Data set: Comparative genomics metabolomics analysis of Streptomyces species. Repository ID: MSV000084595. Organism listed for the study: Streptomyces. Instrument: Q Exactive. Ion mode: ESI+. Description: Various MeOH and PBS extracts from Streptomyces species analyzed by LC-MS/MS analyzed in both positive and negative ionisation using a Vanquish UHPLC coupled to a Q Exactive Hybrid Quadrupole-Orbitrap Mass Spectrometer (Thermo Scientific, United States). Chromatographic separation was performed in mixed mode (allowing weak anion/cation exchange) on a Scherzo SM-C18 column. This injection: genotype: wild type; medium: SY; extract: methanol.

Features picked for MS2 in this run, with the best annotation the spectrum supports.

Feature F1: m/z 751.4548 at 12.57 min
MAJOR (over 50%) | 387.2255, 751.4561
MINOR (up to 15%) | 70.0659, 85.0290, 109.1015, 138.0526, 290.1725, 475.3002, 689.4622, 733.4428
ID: Level 4: C41H67O10P | [M+H]+.

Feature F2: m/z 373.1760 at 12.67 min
MAJOR (over 50%) | 169.0761 [C11H9N2+], 345.1808 [C19H25N2O4+ (loss of CO)]
MODERATE (15 to 50%) | 183.0917 [C12H11N2+ (loss of C8H14O5)], 201.1024 [C12H13N2O+ (loss of C8H12O4)], 229.0972 [C13H13N2O2+ (loss of C7H12O3)], 247.1076 [C13H15N2O3+ (loss of C7H10O2)], 327.1702 [C19H23N2O3+ (loss of CH2O2)]
MINOR (up to 15%) | 71.0862 [C5H11+], 231.0763 [C12H11N2O3+ (loss of C8H14O2)], 283.1802 [C18H23N2O+ (loss of C2H2O4)]
ID: C20H25N2O5+; most likely C20H24N2O5 as [M+H]+. No structure assigned. Estimated probability 0.93.

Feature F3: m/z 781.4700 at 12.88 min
MAJOR (over 50%) | 85.0290 [C4H5O2+], 95.0860 [C7H11+], 109.1016 [C8H13+], 141.0183 [C6H5O4+], 423.3621 [C30H47O+], 441.3729 [C30H49O2+]
MODERATE (15 to 50%) | 83.0497 [C5H7O+], 107.0858 [C8H11+], 111.0444 [C6H7O2+], 203.1797 [C15H23+]
ID: C42H69O13+; most likely C42H68O13 as [M+H]+. No structure assigned. Estimated probability 0.91.

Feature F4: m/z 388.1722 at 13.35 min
MAJOR (over 50%) | 248.0893 [C11H15NNaO4+ (loss of C8H12O2)], 310.0896, 326.1724 [C18H25NNaO3+ (loss of CH2O3)], 388.1741 [precursor]
MODERATE (15 to 50%) | 370.1622 [C19H25NNaO5+ (loss of H2O)]
MINOR (up to 15%) | 105.0703 [C8H9+], 256.0949 [C13H15NNaO3+ (loss of C6H12O3)], 264.0842 [C11H15NNaO5+ (loss of C8H12O)], 292.0787 [C12H15NNaO6+ (loss of C7H12)], 342.1680 [C18H25NNaO4+ (loss of CH2O2)]
ID: C19H27NNaO6+; most likely C19H27NO6 as [M+Na]+. No structure assigned. Estimated probability 0.95.
Chance of each structure for C19H27NO6 [M+Na]+: Harzianic acid, CCCC=CC=CC(O)=C1C(=O)C(CC(O)(C(=O)O)C(C)C)N(C)C1=O: 0.44; CCCC=CC=CC(O)=C1C(=O)NC(CC(O)(C(=O)O)C(C)CC)C1=O (in silico): 0.03; something else: 0.53

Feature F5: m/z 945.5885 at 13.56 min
MAJOR (over 50%) | 138.0550 [C7H8NO2+], 204.0867 [C8H14NO5+]
MODERATE (15 to 50%) | 107.0859 [C8H11+], 125.0963 [C8H13O+], 126.0551 [C6H8NO2+], 144.0656 [C6H10NO3+], 149.0962 [C10H13O+], 168.0656 [C8H10NO3+], 186.0761 [C8H12NO4+], 657.4360
ID: C48H85N2O16+; most likely C48H81NO16 as [M+NH4]+. No structure assigned. Estimated probability 0.98.

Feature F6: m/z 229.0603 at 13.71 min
MAJOR (over 50%) | 201.0658 [C11H9N2O2+ (loss of CO)], 229.0607 [precursor]
MODERATE (15 to 50%) | 183.0553 [C11H7N2O+ (loss of CH2O2)]
MINOR (up to 15%) | 70.0658, 109.1015, 128.0496, 155.0603 [C10H7N2+ (loss of C2H2O3)], 156.0443 [C10H6NO+ (loss of C2H3NO2)], 211.0488
ID: C12H9N2O3+; most likely C12H8N2O3 as [M+H]+. No structure assigned. Estimated probability 1.00.
Chance of each structure for C12H8N2O3 [M+H]+: 1-hydroxy-9H-pyrido[3,4-b]indole-3-carboxylic acid, O=C(O)c1cc2c([nH]c3ccccc32)c(O)n1: 0.15; 4-oxo-1,5-dihydropyrido[3,2-b]indole-2-carboxylic acid, O=C(O)c1cc(=O)c2[nH]c3ccccc3c2[nH]1: 0.03; something else: 0.82

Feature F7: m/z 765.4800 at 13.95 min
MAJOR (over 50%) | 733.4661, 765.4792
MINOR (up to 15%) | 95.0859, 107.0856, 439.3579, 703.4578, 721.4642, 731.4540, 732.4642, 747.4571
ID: Not annotated.

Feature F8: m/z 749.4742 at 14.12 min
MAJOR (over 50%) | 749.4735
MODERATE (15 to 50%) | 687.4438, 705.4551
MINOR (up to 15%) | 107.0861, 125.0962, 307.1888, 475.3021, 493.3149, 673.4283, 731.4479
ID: No confident match or formula.

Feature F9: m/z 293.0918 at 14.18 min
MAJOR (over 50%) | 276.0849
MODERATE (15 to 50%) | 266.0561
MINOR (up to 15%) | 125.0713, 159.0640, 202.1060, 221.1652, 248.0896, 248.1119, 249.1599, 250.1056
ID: Unassigned.

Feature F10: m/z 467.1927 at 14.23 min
MAJOR (over 50%) | 324.1343 [C18H18N3O3+ (loss of C6H9NO3)]
MODERATE (15 to 50%) | 236.0819 [C14H10N3O+]
MINOR (up to 15%) | 70.0659, 116.0711, 185.0710 [C11H9N2O+], 213.0660 [C12H9N2O2+], 229.0606 [C12H9N2O3+], 278.1292 [C17H16N3O+ (loss of C7H11NO5)], 306.1235 [C18H16N3O2+ (loss of C6H11NO4)], 352.1295 [C19H18N3O4+ (loss of C5H9NO2)]
ID: C24H27N4O6+; most likely C24H26N4O6 as [M+H]+. No structure assigned. Estimated probability 0.98.
Chance of each structure for C24H26N4O6 [M+H]+: CC(C)CC(NC(=O)c1nc(C(=O)O)cc2c1[nH]c1ccccc12)C(=O)N1CCCC1C(=O)O (in silico): 0.12; something else: 0.88

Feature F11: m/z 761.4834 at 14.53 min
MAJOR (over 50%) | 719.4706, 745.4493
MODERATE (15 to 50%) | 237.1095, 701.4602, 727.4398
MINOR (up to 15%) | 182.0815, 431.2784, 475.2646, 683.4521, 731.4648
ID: Unknown.

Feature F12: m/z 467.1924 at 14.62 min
MAJOR (over 50%) | 324.1343 [C18H18N3O3+ (loss of C6H9NO3)]
MODERATE (15 to 50%) | 236.0819 [C14H10N3O+]
MINOR (up to 15%) | 84.0813, 116.0709 [C5H10NO2+], 185.0710 [C11H9N2O+], 213.0659 [C12H9N2O2+], 229.0608 [C12H9N2O3+], 278.1285 [C17H16N3O+ (loss of C7H11NO5)], 306.1235 [C18H16N3O2+ (loss of C6H11NO4)], 352.1294 [C19H18N3O4+ (loss of C5H9NO2)]
ID: C24H27N4O6+; most likely C24H26N4O6 as [M+H]+. No structure assigned. Estimated probability 0.99.
Chance of each structure for C24H26N4O6 [M+H]+: CC(C)CC(NC(=O)c1nc(C(=O)O)cc2c1[nH]c1ccccc12)C(=O)N1CCCC1C(=O)O (in silico): 0.12; something else: 0.88
